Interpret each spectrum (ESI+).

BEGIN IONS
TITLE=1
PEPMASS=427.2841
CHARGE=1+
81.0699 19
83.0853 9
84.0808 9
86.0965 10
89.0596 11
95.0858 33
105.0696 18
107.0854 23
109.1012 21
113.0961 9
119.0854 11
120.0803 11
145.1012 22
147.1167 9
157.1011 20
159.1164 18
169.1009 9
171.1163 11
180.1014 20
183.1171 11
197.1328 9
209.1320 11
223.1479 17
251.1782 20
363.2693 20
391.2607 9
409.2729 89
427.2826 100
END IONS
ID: Level 4: C27H39O4+. It comes off at 3.4 min.
Peak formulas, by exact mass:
  m/z 81.0699 C6H9+
  m/z 83.0853 C6H11+
  m/z 95.0858 C7H11+
  m/z 105.0696 C8H9+
  m/z 107.0854 C8H11+
  m/z 109.1012 C8H13+
  m/z 113.0961 C7H13O+
  m/z 119.0854 C9H11+
  m/z 145.1012 C11H13+
  m/z 147.1167 C11H15+
  m/z 157.1011 C12H13+
  m/z 159.1164 C12H15+
  m/z 169.1009 C13H13+
  m/z 171.1163 C13H15+
  m/z 183.1171 C14H15+
  m/z 197.1328 C15H17+
  m/z 209.1320 C16H17+
  m/z 223.1479 C17H19+
  m/z 251.1782 C19H23+
  m/z 363.2693 C26H35O+ (loss of CH2O2 + H2O)
  m/z 409.2729 C27H37O3+ (loss of H2O)
  m/z 427.2826 C27H39O4+ precursor

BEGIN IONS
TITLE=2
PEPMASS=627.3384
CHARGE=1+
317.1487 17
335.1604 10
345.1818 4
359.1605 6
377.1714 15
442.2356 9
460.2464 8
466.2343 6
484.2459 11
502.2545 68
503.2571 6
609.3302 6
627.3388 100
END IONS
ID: Ion C33H47N4O8+, likely [M+H]+ of C33H46N4O8; structure open. Likely class: Tetrapyrroles and derivatives. Confidence 0.91. It comes off at 3.5 min.
Peak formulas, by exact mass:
  m/z 317.1487 C17H21N2O4+
  m/z 335.1604 C17H23N2O5+
  m/z 345.1818 C19H25N2O4+
  m/z 359.1605 C19H23N2O5+
  m/z 377.1714 C19H25N2O6+
  m/z 466.2343 C26H32N3O5+
  m/z 502.2545 C26H36N3O7+
  m/z 609.3302 C33H45N4O7+ (loss of H2O)
  m/z 627.3388 C33H47N4O8+ precursor

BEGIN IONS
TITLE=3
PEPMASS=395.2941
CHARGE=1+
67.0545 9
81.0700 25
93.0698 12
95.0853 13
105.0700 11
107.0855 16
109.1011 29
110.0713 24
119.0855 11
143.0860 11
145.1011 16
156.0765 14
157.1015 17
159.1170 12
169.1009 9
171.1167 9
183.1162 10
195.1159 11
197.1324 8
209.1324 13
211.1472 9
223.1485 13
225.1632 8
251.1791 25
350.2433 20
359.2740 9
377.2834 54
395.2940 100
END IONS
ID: The ion is C27H39O2+. Likely class: Steroids and steroid derivatives. Confidence 0.99. It comes off at 3.4 min.
Peak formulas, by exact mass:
  m/z 67.0545 C5H7+
  m/z 81.0700 C6H9+
  m/z 93.0698 C7H9+
  m/z 95.0853 C7H11+
  m/z 105.0700 C8H9+
  m/z 107.0855 C8H11+
  m/z 109.1011 C8H13+
  m/z 119.0855 C9H11+
  m/z 143.0860 C11H11+
  m/z 145.1011 C11H13+
  m/z 157.1015 C12H13+
  m/z 159.1170 C12H15+
  m/z 169.1009 C13H13+
  m/z 171.1167 C13H15+
  m/z 183.1162 C14H15+
  m/z 195.1159 C15H15+
  m/z 197.1324 C15H17+
  m/z 209.1324 C16H17+
  m/z 211.1472 C16H19+
  m/z 223.1485 C17H19+
  m/z 225.1632 C17H21+
  m/z 251.1791 C19H23+
  m/z 359.2740 C27H35+ (loss of 2 H2O)
  m/z 377.2834 C27H37O+ (loss of H2O)
  m/z 395.2940 C27H39O2+ precursor

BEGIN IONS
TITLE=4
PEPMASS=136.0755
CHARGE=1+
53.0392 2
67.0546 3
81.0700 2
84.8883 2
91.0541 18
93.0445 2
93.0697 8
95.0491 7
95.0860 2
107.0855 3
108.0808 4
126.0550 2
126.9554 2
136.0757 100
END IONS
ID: The ion is C8H10NO+. Confidence 1.00. It comes off at 3.4 min.
Peak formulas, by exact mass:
  m/z 53.0392 C4H5+ (loss of C4H5NO)
  m/z 67.0546 C5H7+ (loss of C3H3NO)
  m/z 81.0700 C6H9+ (loss of C2HNO)
  m/z 91.0541 C7H7+ (loss of CH3NO)
  m/z 93.0697 C7H9+ (loss of HNCO)
  m/z 95.0491 C6H7O+ (loss of C2H3N)
  m/z 108.0808 C7H10N+ (loss of CO)
  m/z 136.0757 C8H10NO+ precursor

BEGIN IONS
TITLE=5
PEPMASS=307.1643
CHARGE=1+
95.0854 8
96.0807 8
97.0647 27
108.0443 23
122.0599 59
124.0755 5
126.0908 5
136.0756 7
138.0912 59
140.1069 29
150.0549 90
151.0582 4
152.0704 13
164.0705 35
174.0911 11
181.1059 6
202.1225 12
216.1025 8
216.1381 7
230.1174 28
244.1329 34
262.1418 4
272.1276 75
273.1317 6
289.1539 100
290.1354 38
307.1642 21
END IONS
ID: The ion is C16H23N2O4+. Confidence 0.98. It comes off at 3.5 min.
Peak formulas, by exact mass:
  m/z 95.0854 C7H11+
  m/z 96.0807 C6H10N+
  m/z 97.0647 C6H9O+
  m/z 108.0443 C6H6NO+
  m/z 122.0599 C7H8NO+
  m/z 124.0755 C7H10NO+
  m/z 126.0908 C7H12NO+
  m/z 136.0756 C8H10NO+
  m/z 138.0912 C8H12NO+
  m/z 140.1069 C8H14NO+
  m/z 150.0549 C8H8NO2+
  m/z 152.0704 C8H10NO2+
  m/z 164.0705 C9H10NO2+
  m/z 174.0911 C11H12NO+
  m/z 202.1225 C13H16NO+
  m/z 216.1025 C13H14NO2+ (loss of C3H9NO2)
  m/z 216.1381 C14H18NO+ (loss of C2H5NO3)
  m/z 230.1174 C14H16NO2+ (loss of C2H7NO2)
  m/z 244.1329 C15H18NO2+ (loss of CH5NO2)
  m/z 272.1276 C16H18NO3+ (loss of H2O + NH3)
  m/z 289.1539 C16H21N2O3+ (loss of H2O)
  m/z 307.1642 C16H23N2O4+ precursor

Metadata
Sample origin: Rattus norvegicus
Instrument: maXis
This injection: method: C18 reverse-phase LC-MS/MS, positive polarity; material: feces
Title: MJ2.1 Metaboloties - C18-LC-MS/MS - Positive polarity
